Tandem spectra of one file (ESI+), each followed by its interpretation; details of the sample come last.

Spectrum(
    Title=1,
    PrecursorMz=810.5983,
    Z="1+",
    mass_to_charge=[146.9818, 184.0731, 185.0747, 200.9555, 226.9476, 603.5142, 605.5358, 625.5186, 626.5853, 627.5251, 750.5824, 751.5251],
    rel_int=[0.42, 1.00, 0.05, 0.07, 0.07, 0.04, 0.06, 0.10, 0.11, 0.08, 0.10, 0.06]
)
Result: Likely formula C46H84NO8P ([M+H]+, ion C46H85NO8P+). (p = 0.91). Retention time: 616 s.
Annotated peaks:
- 626.5853 C42H76NO2+
- 750.5824 C44H81NO6P+
- 751.5251 C43H76O8P+

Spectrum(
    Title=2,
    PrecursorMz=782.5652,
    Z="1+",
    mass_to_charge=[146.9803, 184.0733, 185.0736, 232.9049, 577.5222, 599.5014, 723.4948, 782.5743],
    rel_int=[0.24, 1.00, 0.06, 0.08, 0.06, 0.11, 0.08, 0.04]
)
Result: The ion is C42H82NNaO8P+. Likely class: Glycerophospholipids. (p = 0.97). Retention time: 554 s.
Annotated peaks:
- 146.9803 C2H5NaO4P+
- 577.5222 C37H69O4+
- 723.4948 C39H73NaO8P+
- 782.5743 C42H82NNaO8P+ precursor

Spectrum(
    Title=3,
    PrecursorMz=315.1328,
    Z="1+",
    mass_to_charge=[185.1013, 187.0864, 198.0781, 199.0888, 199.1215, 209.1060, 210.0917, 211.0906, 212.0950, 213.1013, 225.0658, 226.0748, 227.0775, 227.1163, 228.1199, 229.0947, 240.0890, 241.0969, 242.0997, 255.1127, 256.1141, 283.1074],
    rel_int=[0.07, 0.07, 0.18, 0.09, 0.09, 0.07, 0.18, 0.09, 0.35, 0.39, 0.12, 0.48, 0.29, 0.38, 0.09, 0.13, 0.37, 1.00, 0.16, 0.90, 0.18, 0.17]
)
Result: Likely formula C17H18N2O4 ([M+H]+, ion C17H19N2O4+). (p = 0.93). Retention time: 249 s.
Annotated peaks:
- 187.0864 C11H11N2O+
- 199.1215 C13H15N2+
- 209.1060 C14H13N2+
- 210.0917 C14H12NO+
- 213.1013 C13H13N2O+
- 225.0658 C13H9N2O2+
- 227.1163 C14H15N2O+
- 229.0947 C13H13N2O2+
- 241.0969 C14H13N2O2+
- 255.1127 C15H15N2O2+
- 283.1074 C16H15N2O3+

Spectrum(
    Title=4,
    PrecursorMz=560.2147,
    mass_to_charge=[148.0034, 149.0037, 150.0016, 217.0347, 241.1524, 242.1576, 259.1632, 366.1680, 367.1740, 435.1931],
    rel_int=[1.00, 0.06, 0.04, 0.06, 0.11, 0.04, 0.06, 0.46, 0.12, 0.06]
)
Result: Unknown. Retention time: 226 s.

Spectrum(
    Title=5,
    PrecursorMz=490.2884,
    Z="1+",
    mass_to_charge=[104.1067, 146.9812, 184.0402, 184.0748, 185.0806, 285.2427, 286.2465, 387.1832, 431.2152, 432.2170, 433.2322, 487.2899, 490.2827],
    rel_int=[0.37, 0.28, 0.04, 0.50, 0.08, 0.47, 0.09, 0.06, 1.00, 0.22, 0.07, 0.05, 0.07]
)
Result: Level 3: C22H46NO7P | [M+Na]+ | LPC 14:0 or isomer. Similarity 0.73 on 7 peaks. Retention time: 325 s.
Annotated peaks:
- 104.1067 C5H14NO+
- 146.9812 C2H5NaO4P+
- 285.2427 C17H33O3+
- 431.2152 C19H37NaO7P+

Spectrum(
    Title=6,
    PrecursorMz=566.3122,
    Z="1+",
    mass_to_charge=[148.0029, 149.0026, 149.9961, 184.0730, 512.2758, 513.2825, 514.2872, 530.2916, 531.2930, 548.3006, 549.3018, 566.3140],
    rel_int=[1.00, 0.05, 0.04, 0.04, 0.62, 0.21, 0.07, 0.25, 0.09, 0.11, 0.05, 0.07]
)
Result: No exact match. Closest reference: (((3a,7a,14a)-3,7,14-trihydroxy-24-oxocholan-24-yl)amino)ethanesulfonic acid, CC(CCC(=O)NCCS(=O)(=O)O)C1CCC2(O)C3C(O)CC4CC(O)CCC4(C)C3CCC12C ([M+Na]+ 538.2809), shifted by +28.0313 (+C2H4). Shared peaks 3, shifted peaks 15. That gives C28H49NO7S ([M+Na]+). The link is tentative. Retention time: 283 s.
Annotated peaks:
- 149.0026 C6H6NaOS+
- 548.3006 C28H47NNaO6S+
- 566.3140 C28H49NNaO7S+ precursor

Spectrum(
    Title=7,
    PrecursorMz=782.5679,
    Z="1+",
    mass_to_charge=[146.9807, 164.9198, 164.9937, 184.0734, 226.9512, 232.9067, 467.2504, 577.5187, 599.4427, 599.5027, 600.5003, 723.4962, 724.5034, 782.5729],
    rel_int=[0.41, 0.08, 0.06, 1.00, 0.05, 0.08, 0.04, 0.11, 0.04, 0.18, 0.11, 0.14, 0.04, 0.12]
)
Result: The ion is C42H82NNaO8P+. Likely class: Glycerophospholipids. (p = 0.97). Retention time: 556 s.
Annotated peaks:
- 146.9807 C2H5NaO4P+
- 467.2504 C23H41NaO6P+
- 723.4962 C39H73NaO8P+
- 782.5729 C42H82NNaO8P+ precursor

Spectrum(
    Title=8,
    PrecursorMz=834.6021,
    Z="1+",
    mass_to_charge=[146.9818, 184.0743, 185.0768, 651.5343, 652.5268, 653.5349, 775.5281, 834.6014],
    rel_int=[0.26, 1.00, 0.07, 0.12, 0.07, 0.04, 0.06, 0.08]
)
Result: Likely formula C48H84NO8P ([M+H]+, ion C48H85NO8P+). (p = 0.91). Retention time: 505 s.
Annotated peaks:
- 775.5281 C45H76O8P+

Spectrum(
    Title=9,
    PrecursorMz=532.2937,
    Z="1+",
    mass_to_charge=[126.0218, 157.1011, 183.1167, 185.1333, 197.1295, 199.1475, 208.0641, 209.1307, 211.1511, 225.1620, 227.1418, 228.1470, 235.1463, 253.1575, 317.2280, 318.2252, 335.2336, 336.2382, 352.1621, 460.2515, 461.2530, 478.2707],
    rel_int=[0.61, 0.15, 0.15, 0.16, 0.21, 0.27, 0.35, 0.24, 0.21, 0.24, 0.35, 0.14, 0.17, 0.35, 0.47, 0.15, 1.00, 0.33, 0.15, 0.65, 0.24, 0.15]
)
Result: Likely formula C26H45NO8S ([M+H]+, ion C26H46NO8S+). Likely class: Steroids and steroid derivatives. (p = 0.97). Retention time: 214 s.
Structure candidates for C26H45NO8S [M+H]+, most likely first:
- CC(CCC(=O)NCCS(=O)(=O)O)C1CCC2(O)C3C(O)CC4CC(O)CC(O)C4(C)C3CCC12C, p=0.04
- CC(CCC(=O)NCCS(=O)(=O)O)C1CCC2C3C(O)C(O)C4CC(O)CCC4(C)C3CC(O)C12C (in silico), p=0.03
- CC(CCC(=O)NCCS(=O)(=O)O)C1CCC2C3C(O)CC4CC(O)CC(O)C4(C)C3CC(O)C12C (in silico), p=0.03
- other, p=0.90
Annotated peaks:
- 126.0218 C2H8NO3S+
- 157.1011 C12H13+
- 183.1167 C14H15+
- 185.1333 C14H17+
- 199.1475 C15H19+
- 208.0641 C7H14NO4S+
- 209.1307 C16H17+
- 211.1511 C13H23S+
- 225.1620 C17H21+
- 227.1418 C16H19O+
- 235.1463 C18H19+
- 253.1575 C18H21O+
- 335.2336 C24H31O+
- 460.2515 C26H38NO4S+

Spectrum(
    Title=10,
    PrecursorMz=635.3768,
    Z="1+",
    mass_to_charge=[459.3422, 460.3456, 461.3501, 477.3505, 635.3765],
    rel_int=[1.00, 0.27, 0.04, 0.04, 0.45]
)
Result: Likely formula C33H56O10 ([M+Na]+, ion C33H56NaO10+). (p = 0.94). Retention time: 314 s.
Structure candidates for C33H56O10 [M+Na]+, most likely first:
- cholestane-3,7,12,25-tetrol-3-glucuronide, CC(CCCC(C)(C)O)C1CCC2C3C(O)CC4CC(OC5OC(C(=O)O)C(O)C(O)C5O)CCC4(C)C3CC(O)C12C, p=0.18
- CC(C)CC(CC(C)C1CCC2C3C(O)CC4CC(O)CCC4(C)C3CC(O)C12C)OC1OC(C(=O)O)C(O)C(O)C1O, p=0.03
- other, p=0.79
Annotated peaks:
- 459.3422 C27H48NaO4+
- 477.3505 C27H50NaO5+
- 635.3765 C33H56NaO10+ precursor

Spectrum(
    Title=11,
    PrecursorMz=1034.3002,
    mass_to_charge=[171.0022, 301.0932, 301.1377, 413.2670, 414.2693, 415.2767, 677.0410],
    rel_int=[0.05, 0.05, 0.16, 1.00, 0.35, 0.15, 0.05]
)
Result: No confident match or formula. Retention time: 121 s.

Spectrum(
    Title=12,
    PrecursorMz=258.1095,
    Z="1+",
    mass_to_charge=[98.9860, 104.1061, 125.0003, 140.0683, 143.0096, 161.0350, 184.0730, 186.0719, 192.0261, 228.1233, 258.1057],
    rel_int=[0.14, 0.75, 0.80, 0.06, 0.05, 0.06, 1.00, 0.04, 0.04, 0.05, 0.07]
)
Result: The ion is C8H21NO6P+. Likely class: Glycerophospholipids. (p = 1.00). Retention time: 17 s.
Annotated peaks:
- 104.1061 C5H14NO+
- 125.0003 C2H6O4P+
- 143.0096 C2H8O5P+
- 161.0350 C6H10O3P+

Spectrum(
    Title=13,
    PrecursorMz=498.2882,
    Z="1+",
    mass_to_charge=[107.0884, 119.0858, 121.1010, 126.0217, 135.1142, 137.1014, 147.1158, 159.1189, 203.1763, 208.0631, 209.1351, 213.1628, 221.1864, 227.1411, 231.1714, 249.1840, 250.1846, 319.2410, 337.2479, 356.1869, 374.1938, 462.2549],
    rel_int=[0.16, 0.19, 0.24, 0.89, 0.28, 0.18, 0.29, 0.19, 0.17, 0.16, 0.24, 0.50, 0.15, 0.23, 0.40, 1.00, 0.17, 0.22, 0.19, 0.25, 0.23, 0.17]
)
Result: The ion is C26H44NO6S+. Likely class: Steroids and steroid derivatives. (p = 0.97). Retention time: 229 s.
Annotated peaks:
- 119.0858 C9H11+
- 121.1010 C9H13+
- 126.0217 C2H8NO3S+
- 147.1158 C11H15+
- 159.1189 C9H19S+
- 208.0631 C7H14NO4S+
- 209.1351 C13H21S+
- 213.1628 C16H21+
- 227.1411 C16H19O+
- 249.1840 C16H25O2+
- 319.2410 C24H31+
- 356.1869 C18H30NO4S+

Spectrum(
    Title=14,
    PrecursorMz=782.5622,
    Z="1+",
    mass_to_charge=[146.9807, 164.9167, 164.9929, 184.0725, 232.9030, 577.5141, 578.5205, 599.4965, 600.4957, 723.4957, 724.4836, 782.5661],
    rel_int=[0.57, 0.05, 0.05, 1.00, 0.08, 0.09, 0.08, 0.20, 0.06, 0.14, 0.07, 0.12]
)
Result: The ion is C42H82NNaO8P+. (p = 0.97). Retention time: 557 s.
Annotated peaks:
- 146.9807 C2H5NaO4P+
- 600.4957 C36H67NNaO4+
- 723.4957 C39H73NaO8P+
- 724.4836 C38H72NNaO8P+
- 782.5661 C42H82NNaO8P+ precursor

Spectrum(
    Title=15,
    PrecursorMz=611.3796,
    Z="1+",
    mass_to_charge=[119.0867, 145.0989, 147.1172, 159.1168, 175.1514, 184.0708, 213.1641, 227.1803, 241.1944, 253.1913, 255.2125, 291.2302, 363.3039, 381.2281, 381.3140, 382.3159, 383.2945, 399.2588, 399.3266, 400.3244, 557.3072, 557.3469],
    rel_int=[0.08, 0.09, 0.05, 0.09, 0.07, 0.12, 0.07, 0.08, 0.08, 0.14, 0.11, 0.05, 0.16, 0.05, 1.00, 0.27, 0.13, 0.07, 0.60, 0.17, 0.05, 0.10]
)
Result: The ion is C33H55O10+. Likely class: Steroids and steroid derivatives. (p = 0.98). Retention time: 281 s.
Annotated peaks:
- 119.0867 C9H11+
- 147.1172 C11H15+
- 159.1168 C12H15+
- 213.1641 C16H21+
- 227.1803 C17H23+
- 241.1944 C18H25+
- 255.2125 C19H27+
- 291.2302 C19H31O2+
- 381.2281 C21H33O6+
- 381.3140 C27H41O+
- 383.2945 C26H39O2+
- 399.2588 C18H39O9+
- 399.3266 C27H43O2+
- 557.3469 C33H49O7+

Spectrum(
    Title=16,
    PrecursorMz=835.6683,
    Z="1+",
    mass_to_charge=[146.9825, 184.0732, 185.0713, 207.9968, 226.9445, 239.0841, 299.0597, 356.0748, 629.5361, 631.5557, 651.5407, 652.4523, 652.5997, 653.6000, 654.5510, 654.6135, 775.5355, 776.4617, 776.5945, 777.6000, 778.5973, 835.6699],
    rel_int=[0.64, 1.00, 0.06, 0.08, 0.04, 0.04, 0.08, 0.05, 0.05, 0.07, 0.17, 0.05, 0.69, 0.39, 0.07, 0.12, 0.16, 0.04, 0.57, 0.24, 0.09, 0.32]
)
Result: The ion is C47H93N2NaO6P+. Likely class: Sphingolipids. (p = 1.00). Retention time: 525 s.
Annotated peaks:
- 207.9968 C3H8NNaO6P+
- 776.5945 C44H84NNaO6P+
- 835.6699 C47H93N2NaO6P+ precursor

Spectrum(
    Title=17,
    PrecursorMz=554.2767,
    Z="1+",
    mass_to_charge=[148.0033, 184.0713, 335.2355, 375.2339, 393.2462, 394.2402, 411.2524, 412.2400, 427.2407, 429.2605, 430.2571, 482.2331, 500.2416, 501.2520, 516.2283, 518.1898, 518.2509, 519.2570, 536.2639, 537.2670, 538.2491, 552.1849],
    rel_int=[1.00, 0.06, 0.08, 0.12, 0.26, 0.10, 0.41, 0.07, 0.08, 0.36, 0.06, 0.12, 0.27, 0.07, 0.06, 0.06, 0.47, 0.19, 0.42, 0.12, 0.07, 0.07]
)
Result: Likely formula C26H45NO8S ([M+Na]+, ion C26H45NNaO8S+). Likely class: Steroids and steroid derivatives. (p = 0.93). Retention time: 232 s.
Structure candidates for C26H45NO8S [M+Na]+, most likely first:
- CC(CCC(=O)NCCS(=O)(=O)O)C1CCC2C3C(O)C(O)C4CC(O)CCC4(C)C3CC(O)C12C (in silico), p=0.08
- CC(CCC(=O)NCCS(=O)(=O)O)C1CCC2C3C(O)CC4C(O)C(O)CCC4(C)C3CC(O)C12C, p=0.04
- other, p=0.88
Annotated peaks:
- 536.2639 C26H43NNaO7S+

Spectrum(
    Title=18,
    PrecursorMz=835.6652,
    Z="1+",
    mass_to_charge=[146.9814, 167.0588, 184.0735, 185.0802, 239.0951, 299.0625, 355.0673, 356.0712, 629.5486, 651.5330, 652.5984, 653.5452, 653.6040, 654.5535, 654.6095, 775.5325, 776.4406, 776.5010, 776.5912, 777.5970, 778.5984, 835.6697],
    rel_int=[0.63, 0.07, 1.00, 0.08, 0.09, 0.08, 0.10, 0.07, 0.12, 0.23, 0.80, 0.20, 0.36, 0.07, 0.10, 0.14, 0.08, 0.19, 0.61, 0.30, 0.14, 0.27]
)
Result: The ion is C47H93N2NaO6P+. Likely class: Sphingolipids. (p = 0.93). Retention time: 533 s.
Annotated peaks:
- 776.5912 C44H84NNaO6P+
- 835.6697 C47H93N2NaO6P+ precursor

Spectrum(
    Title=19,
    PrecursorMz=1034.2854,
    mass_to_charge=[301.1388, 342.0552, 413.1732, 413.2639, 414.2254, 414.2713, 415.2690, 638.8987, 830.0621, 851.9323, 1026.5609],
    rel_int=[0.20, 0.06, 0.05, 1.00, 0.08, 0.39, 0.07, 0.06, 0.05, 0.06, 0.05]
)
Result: No annotation. Retention time: 56 s.

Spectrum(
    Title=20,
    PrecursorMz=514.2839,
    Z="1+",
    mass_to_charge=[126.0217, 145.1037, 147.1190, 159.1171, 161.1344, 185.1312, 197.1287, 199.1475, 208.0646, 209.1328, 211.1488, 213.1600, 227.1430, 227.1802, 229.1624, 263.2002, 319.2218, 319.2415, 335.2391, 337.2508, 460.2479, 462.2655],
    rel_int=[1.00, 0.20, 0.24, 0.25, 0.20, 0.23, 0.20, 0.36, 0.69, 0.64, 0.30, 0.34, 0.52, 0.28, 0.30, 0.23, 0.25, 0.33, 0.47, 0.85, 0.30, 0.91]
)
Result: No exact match. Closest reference: Taurocholic acid, CC(CCC(O)=NCCS(=O)(=O)O)C1CCC2C3C(O)CC4CC(O)CCC4(C)C3CC(O)C12C ([M+H-H2O]+ 498.2884), shifted by +15.9949 (+O). 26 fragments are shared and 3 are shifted. Ion formula C26H44NO7S+. Treat the relationship as a lead only. Retention time: 233 s.
Annotated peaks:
- 126.0217 C2H8NO3S+
- 145.1037 C8H17S+
- 147.1190 C8H19S+
- 159.1171 C12H15+
- 161.1344 C9H21S+
- 185.1312 C14H17+
- 199.1475 C15H19+
- 208.0646 C7H14NO4S+
- 209.1328 C16H17+
- 211.1488 C16H19+
- 227.1430 C16H19O+
- 227.1802 C17H23+
- 229.1624 C13H25OS+
- 319.2415 C24H31+
- 337.2508 C24H33O+

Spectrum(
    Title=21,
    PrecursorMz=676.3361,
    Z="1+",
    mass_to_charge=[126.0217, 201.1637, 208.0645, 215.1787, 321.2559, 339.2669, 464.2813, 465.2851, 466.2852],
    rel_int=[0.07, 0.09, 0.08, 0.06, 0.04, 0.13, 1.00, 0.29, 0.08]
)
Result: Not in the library, but it fragments like a known compound (CC(CCC(=O)O)C1CCC2C3CCC4CC(OC5OC(C(=O)O)C(O)C(O)C5O)CCC4(C)C3CC(O)C12C) offset by +107.0041 = +C2H5NO2S. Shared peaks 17, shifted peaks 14. Ion C32H54NO12S+, neutral C32H53NO12S. Reads as taurine added as an amide. Treat the relationship as a lead only. Retention time: 258 s.
Annotated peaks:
- 201.1637 C15H21+
- 215.1787 C16H23+
- 321.2559 C24H33+
- 339.2669 C24H35O+

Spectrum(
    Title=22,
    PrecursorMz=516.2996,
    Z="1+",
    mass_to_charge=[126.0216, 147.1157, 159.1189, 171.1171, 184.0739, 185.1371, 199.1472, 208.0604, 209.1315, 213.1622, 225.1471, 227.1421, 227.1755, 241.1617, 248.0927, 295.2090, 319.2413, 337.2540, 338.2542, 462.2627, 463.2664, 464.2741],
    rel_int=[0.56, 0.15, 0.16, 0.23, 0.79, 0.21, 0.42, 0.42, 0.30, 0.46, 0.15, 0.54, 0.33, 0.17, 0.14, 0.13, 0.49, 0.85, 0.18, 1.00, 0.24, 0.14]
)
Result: [M+H]+ of C26H45NO7S. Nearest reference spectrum Taurocholic acid, CC(CCC(O)=NCCS(=O)(=O)O)C1CCC2C3C(O)CC4CC(O)CCC4(C)C3CC(O)C12C; the fit is partial, so an isomer is as likely. (Lipids and lipid-like molecules > Steroids and steroid derivatives). Retention time: 309 s.
Annotated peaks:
- 126.0216 C2H8NO3S+
- 147.1157 C11H15+
- 159.1189 C9H19S+
- 171.1171 C13H15+
- 185.1371 C11H21S+
- 199.1472 C15H19+
- 208.0604 C10H10NO4+
- 209.1315 C16H17+
- 213.1622 C16H21+
- 227.1421 C16H19O+
- 241.1617 C14H25OS+
- 319.2413 C24H31+
- 338.2542 C16H36NO6+

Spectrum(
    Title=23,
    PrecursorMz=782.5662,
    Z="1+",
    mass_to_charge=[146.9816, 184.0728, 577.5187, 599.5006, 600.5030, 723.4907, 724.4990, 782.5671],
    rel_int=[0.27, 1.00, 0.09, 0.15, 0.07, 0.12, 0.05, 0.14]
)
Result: The ion is C42H82NNaO8P+. (p = 0.97). Retention time: 423 s.
Annotated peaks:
- 146.9816 C2H5NaO4P+
- 723.4907 C39H73NaO8P+
- 782.5671 C42H82NNaO8P+ precursor

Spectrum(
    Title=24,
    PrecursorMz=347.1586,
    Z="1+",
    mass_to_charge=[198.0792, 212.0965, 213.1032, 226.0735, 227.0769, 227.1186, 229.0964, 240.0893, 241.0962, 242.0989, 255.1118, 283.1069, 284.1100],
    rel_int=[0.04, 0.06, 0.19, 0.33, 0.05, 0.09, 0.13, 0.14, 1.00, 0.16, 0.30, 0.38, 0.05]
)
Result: Likely formula C18H22N2O5 ([M+H]+, ion C18H23N2O5+). (p = 0.95). Retention time: 250 s.
Annotated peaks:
- 213.1032 C13H13N2O+
- 227.1186 C14H15N2O+
- 229.0964 C13H13N2O2+
- 241.0962 C14H13N2O2+
- 255.1118 C15H15N2O2+
- 283.1069 C16H15N2O3+

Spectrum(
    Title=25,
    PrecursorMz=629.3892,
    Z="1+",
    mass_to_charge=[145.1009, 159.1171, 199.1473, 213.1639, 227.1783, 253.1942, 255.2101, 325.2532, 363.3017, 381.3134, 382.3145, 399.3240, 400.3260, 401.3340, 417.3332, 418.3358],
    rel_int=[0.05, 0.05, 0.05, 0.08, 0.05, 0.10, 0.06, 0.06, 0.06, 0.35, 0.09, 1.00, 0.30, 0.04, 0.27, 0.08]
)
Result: Likely formula C33H56O11 ([M+H]+, ion C33H57O11+). Likely class: Steroids and steroid derivatives. (p = 0.92). Retention time: 281 s.
Annotated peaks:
- 145.1009 C11H13+
- 159.1171 C12H15+
- 199.1473 C15H19+
- 213.1639 C16H21+
- 227.1783 C17H23+
- 253.1942 C19H25+
- 255.2101 C19H27+
- 325.2532 C23H33O+
- 399.3240 C27H43O2+
- 417.3332 C27H45O3+

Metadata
Source given for the study: animalia
MS platform: maXis
Preparation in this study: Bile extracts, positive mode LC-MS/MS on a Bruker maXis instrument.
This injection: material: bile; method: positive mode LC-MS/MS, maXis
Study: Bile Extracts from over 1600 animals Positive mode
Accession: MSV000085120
